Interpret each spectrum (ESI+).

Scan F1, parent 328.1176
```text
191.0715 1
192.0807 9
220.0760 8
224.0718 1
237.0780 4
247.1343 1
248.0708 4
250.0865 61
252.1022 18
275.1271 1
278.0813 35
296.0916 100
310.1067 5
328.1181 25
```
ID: Best formula C18H17NO5 as [M+H]+; not identified further. Elutes at 2.1 min.
Fragment ions: 192.0807 C14H10N+ | 220.0760 C15H10NO+ | 248.0708 C16H10NO2+ loss of C2H8O3 | 250.0865 C16H12NO2+ loss of C2H6O3 | 252.1022 C16H14NO2+ loss of C2H4O3 | 278.0813 C17H12NO3+ loss of CH6O2 | 296.0916 C17H14NO4+ loss of CH4O | 310.1067 C18H16NO4+ loss of H2O | 328.1181 precursor

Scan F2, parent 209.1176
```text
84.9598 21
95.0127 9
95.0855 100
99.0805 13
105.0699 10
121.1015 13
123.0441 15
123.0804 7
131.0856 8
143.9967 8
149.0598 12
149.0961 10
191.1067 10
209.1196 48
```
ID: The ion is C12H17O3+. Estimated probability 1.00. Elutes at 2.7 min.
Fragment ions: 95.0127 C5H3O2+ | 95.0855 C7H11+ | 99.0805 C6H11O+ | 105.0699 C8H9+ | 123.0441 C7H7O2+ loss of C5H10O | 123.0804 C8H11O+ loss of C4H6O2 | 131.0856 C10H11+ loss of C2H6O3 | 149.0598 C9H9O2+ loss of C3H8O | 149.0961 C10H13O+ loss of C2H4O2 | 191.1067 C12H15O2+ loss of H2O | 209.1196 precursor

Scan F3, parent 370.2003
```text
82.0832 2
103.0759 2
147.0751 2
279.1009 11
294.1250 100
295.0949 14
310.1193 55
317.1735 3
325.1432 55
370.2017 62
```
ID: C22H28NO4+; most likely C22H28NO4 as [M]+. No structure assigned. Estimated probability 0.76. Elutes at 2.9 min.
Candidates, with the chance of each: COc1cc2ccc3c(CCN(C)C)cc(OC)c(OC)c3c2cc1OC as [M+H]+ 18% | N-Methylglaucine, COc1cc2c(cc1OC)-c1c(OC)c(OC)cc3c1C(C2)[N+](C)(C)CC3 as [M]+ 16% | O,O'-Dimethylmagnoflorine, COc1ccc2c(c1OC)-c1c(OC)c(OC)cc3c1C(C2)[N+](C)(C)CC3 as [M]+ 13% | other 53%
Fragment ions: 294.1250 C19H18O3+• | 310.1193 C19H18O4+• | 325.1432 C20H21O4+ loss of C2H7N | 370.2017 precursor

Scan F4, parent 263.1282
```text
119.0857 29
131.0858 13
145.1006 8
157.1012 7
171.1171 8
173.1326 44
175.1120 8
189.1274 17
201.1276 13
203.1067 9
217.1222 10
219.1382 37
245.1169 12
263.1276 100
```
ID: The ion is C15H19O4+. Estimated probability 1.00. Elutes at 3.1 min.
Fragment ions: 119.0857 C9H11+ | 131.0858 C10H11+ | 145.1006 C11H13+ | 157.1012 C12H13+ | 171.1171 C13H15+ loss of C2H4O4 | 173.1326 C13H17+ loss of C2H2O4 | 175.1120 C12H15O+ loss of C3H4O3 | 189.1274 C13H17O+ loss of C2H2O3 | 201.1276 C14H17O+ loss of CH2O3 | 203.1067 C13H15O2+ loss of C2H4O2 | 217.1222 C14H17O2+ loss of CH2O2 | 219.1382 C14H19O2+ loss of CO2 | 245.1169 C15H17O3+ loss of H2O | 263.1276 precursor

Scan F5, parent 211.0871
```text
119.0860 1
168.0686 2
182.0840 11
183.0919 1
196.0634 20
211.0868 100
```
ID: C13H11N2O+; most likely C13H10N2O as [M+H]+. No structure assigned. Estimated probability 0.99. Elutes at 3.5 min.
Candidates for C13H10N2O [M+H]+, with the chance of each: 1-Methoxyphenazine, COc1cccc2nc3ccccc3nc12 46% | Pyocyanin, C[n+]1c2ccccc2nc2c([O-])cccc21 8% | other 46%
Fragment ions: 168.0686 C11H8N2+• | 182.0840 C12H10N2+• | 183.0919 C12H11N2+ loss of CO | 196.0634 C12H8N2O+• | 211.0868 precursor

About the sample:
Listed for the study as a whole: Pseudomonas, Bacillus, Melon
Mass spectrometer: Q Exactive
Study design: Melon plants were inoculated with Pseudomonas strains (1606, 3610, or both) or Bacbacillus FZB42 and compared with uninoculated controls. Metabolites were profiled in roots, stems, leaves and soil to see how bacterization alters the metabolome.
Treatment: Pseudomonas 3610
Material: soil
Project: bacterized plants
